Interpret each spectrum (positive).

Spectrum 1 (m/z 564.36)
87.0443 103 C4H7O2+
89.0599 999 C4H9O2+ (*CCOCCO)
107.0705 24
117.0911 15 C6H13O2+
131.0706 41 C6H11O3+
133.0861 667 C6H13O3+ (*CCOCCOCCO)
175.0965 22 C8H15O4+
177.1125 186 C8H17O4+ (*CCOCCOCCOCCO)
221.1390 29 C10H21O5+ (*CCOCCOCCOCCOCCO)
239.1485 11
283.1752 18
327.2017 10
447.3482 21
503.3049 10 C22H47O12+ (*OCCOCCOCCOCCOCCOCCOCCOCCOCCOCCOCCO)
547.3336 72 C24H51O13+ (loss of NH3)
Call: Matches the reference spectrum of dodecaethylene glycol. Formula C24H50O13, ion [M+NH4]+, structure OCCOCCOCCOCCOCCOCCOCCOCCOCCOCCOCCOCCO. No standard was run, so an isomer is possible. RT = 4.4 min

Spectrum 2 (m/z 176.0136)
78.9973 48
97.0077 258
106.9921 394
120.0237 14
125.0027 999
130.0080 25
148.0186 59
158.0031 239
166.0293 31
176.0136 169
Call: No confident match or formula. RT = 4.5 min

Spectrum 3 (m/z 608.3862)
87.0443 136 C4H7O2+
89.0599 999 C4H9O2+
107.0705 31
117.0911 15 C6H13O2+
131.0704 39
133.0862 667 C6H13O3+
175.0973 25
177.1125 183 C8H17O4+
221.1389 27 C10H21O5+
283.1765 11
447.3494 21
591.3604 62
Call: [M+NH4]+ of C26H54O14. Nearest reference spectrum HO-PEG13-OH, OCCOCCOCCOCCOCCOCCOCCOCCOCCOCCOCCOCCOCCO; the fit is partial, so an isomer is as likely. RT = 4.6 min

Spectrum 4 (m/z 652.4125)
87.0443 115 C4H7O2+
89.0599 999 C4H9O2+
90.0340 18
107.0707 30
117.0907 17 C6H13O2+
133.0860 643 C6H13O3+
149.1234 21
175.0966 22 C8H15O4+
177.1122 198 C8H17O4+
260.7793 17
330.8462 20
363.3481 21
384.0820 17
441.0281 19
447.3462 25
458.3844 18
635.3829 30
652.4175 25 precursor
Call: [M+NH4]+ of C28H58O15. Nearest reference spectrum HO-PEG14-OH, C(COCCOCCO)OCCOCCOCCOCCOCCOCCOCCOCCOCCOCCOCCO; the fit is partial, so an isomer is as likely. RT = 4.7 min

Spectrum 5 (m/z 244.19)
79.0545 18
81.0701 90 C6H9+
83.0857 84 C6H11+
93.0700 34
95.0856 74 C7H11+
97.0649 23
97.1013 56 C7H13+
100.0759 19
107.0856 70 C8H11+
109.1013 19
110.0965 16
111.0805 24 C7H11O+
114.0914 16
121.1013 60 C9H13+
124.1121 28
125.0962 17
131.0857 18
135.1170 18
138.1278 21
163.1483 163 C12H19+ (loss of CH7NO3)
173.1326 51 C13H17+ (loss of H9NO3)
180.1749 322 C12H22N+ (loss of CH2O2 + H2O)
181.1589 63 C12H21O+ (loss of CH5NO2)
190.1592 17
198.1854 53 C12H24NO+ (loss of CH2O2)
208.1698 49
226.1805 999 C13H24NO2+ (loss of H2O)
227.1644 18
Call: C13H25NO3, seen as [M+H]+. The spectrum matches N-Undecanoylglycine, CCCCCCCCCCC(=O)NCC(=O)O (MSI level 2). The spectrum does not place double bonds or branches. RT = 7.3 min

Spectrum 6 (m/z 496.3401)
81.0702 14
86.0966 177 C5H12N+
89.0599 100
93.0699 12
95.0856 19
104.1072 826 C5H14NO+
125.0003 70 C2H6O4P+
133.0861 51
184.0737 999 C5H15NO4P+
245.2284 17
273.0096 14
313.2725 25
432.1330 14
478.3287 98 C24H49NO6P+ (loss of H2O)
496.3401 233 precursor
Call: Level 3: LPC 16:0 | C24H50NO7P | [M+H]+. RT = 10.3 min

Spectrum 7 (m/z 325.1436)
165.0701 67 C13H9+
167.0857 46
178.0779 59
179.0856 999 C14H11+
195.0806 47
205.0650 246 C15H9O+
207.1170 284 C16H15+
223.0757 106
233.0599 89
251.0704 47
251.1068 91 C17H15O2+ (loss of C3H6O2)
Call: C20H24O6, seen as [M+H-2H2O]+. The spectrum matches Triptolide, CC(C)C12OC1C1OC13C1(C)CCC4=C(COC4=O)C1CC1OC13C2O (MSI level 2). No standard was run, so an isomer is possible. RT = 10.3 min

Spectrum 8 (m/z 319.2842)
81.0702 20
83.0857 20
85.1014 196 C6H13+
86.0200 14
89.0598 999
97.1012 55 C7H13+
107.0704 65 C4H11O3+
133.0859 191
151.0968 297 C6H15O4+
161.0421 88
175.0579 81
179.0834 24
189.0738 113
192.7667 16
203.0892 73
217.1045 54
231.1213 23
Call: Formula C18H38O4, ion [M+H]+. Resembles Triethylene Glycol Monododecyl Ether (C(CCCCCCCCC)CCOCCOCCOCCO) but not peak for peak; possibly an isomer. Branching and double-bond position are not determined by this spectrum. RT = 10.9 min

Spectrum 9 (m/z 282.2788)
81.0701 280 C6H9+
83.0857 501 C6H11+
85.1013 106 C6H13+
86.0602 86 C4H8NO+
93.0700 137 C7H9+
95.0856 310 C7H11+
97.0649 147 C6H9O+
97.1013 495 C7H13+
100.0757 167 C5H10NO+
107.0856 155 C8H11+
109.1013 204 C8H13+
111.0806 153 C7H11O+
111.1169 226 C8H15+
114.0914 185 C6H12NO+
121.1012 225 C9H13+
123.1168 102 C9H15+
125.0962 109 C8H13O+
128.1071 119 C7H14NO+
135.1169 266 C10H15+
139.1118 76 C9H15O+
142.1228 67 C8H16NO+
149.1326 205 C11H17+
163.1483 117
177.1640 77
191.1795 62
247.2422 417 C18H31+ (loss of H2O + NH3)
265.2526 342 C18H33O+ (loss of NH3)
282.2789 999 precursor
Call: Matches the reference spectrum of FA 18:1 amide: C18H35NO, ion [M+H]+. RT = 11.3 min

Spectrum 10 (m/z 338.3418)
81.0703 474 C6H9+
83.0858 629 C6H11+
85.1014 79 C6H13+
93.0699 219 C7H9+
95.0854 478 C7H11+
97.0650 213 C6H9O+
97.1014 718 C7H13+
100.0759 183 C5H10NO+
107.0857 228 C8H11+
109.1013 386 C8H13+
111.0804 184 C7H11O+
111.1170 289 C8H15+
114.0915 194 C6H12NO+
121.1014 343 C9H13+
123.1163 154 C9H15+
125.0965 83 C8H13O+
125.1327 68 C9H17+
128.1071 97 C7H14NO+
135.1168 461 C10H15+
139.1121 92
149.1327 310 C11H17+
153.1279 65
163.1487 78 C12H19+
177.1641 81
303.3037 381 C22H39+ (loss of H2O + NH3)
306.2490 76
321.3135 418
338.3426 999 precursor
Call: C22H43NO, [M+H]+, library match (level 2). SMILES NCCCCCCCCCCCCCCCC(=O)C1CCCCC1 Chain isomers are possible. RT = 11.4 min

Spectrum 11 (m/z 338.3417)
81.0701 427 C6H9+
83.0857 678 C6H11+
85.1013 173 C6H13+
86.0602 104 C4H8NO+
93.0700 175 C7H9+
95.0856 461 C7H11+
97.0649 185 C6H9O+
97.1013 712 C7H13+
100.0758 212 C5H10NO+
107.0856 208 C8H11+
109.1013 321 C8H13+
111.0805 199 C7H11O+
111.1169 338 C8H15+
114.0914 237 C6H12NO+
121.1012 316 C9H13+
123.1169 167 C9H15+
125.0962 149 C8H13O+
125.1325 95 C9H17+
128.1071 137 C7H14NO+
135.1169 377 C10H15+
139.1118 101 C9H15O+
142.1228 89 C8H16NO+
149.1327 263 C11H17+
163.1483 156 C12H19+
177.1640 88 C13H21+
303.3043 394 C22H39+ (loss of H2O + NH3)
321.3153 444 C22H41O+ (loss of NH3)
338.3418 999 precursor
Call: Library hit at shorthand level: FA 22:1 amide | C22H43NO | [M+H]+. Double-bond position and branching are not determined. RT = 12.3 min

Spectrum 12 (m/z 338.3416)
81.0702 352 C6H9+
83.0858 594 C6H11+
85.1013 138 C6H13+
86.0603 74 C4H8NO+
93.0699 166 C7H9+
95.0857 402 C7H11+
97.0649 150 C6H9O+
97.1013 553 C7H13+
100.0758 140 C5H10NO+
107.0856 175 C8H11+
109.1013 288 C8H13+
111.0804 126 C7H11O+
111.1171 293 C8H15+
114.0914 180 C6H12NO+
121.1012 262 C9H13+
123.1168 155 C9H15+
125.0961 114 C8H13O+
125.1330 84 C9H17+
128.1072 127 C7H14NO+
135.1171 334 C10H15+
137.1326 79 C10H17+
139.1117 91 C9H15O+
142.1229 68 C8H16NO+
149.1327 273 C11H17+
163.1485 146 C12H19+
303.3045 337 C22H39+ (loss of H2O + NH3)
321.3155 430 C22H41O+ (loss of NH3)
338.3419 999 precursor
Call: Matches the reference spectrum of FA 22:1 amide: C22H43NO, ion [M+H]+. RT = 12.5 min

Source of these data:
Acquired on: Q-Exactive
Run type: blank
Project: Pseudonitzschia Metabolomes
Keywords: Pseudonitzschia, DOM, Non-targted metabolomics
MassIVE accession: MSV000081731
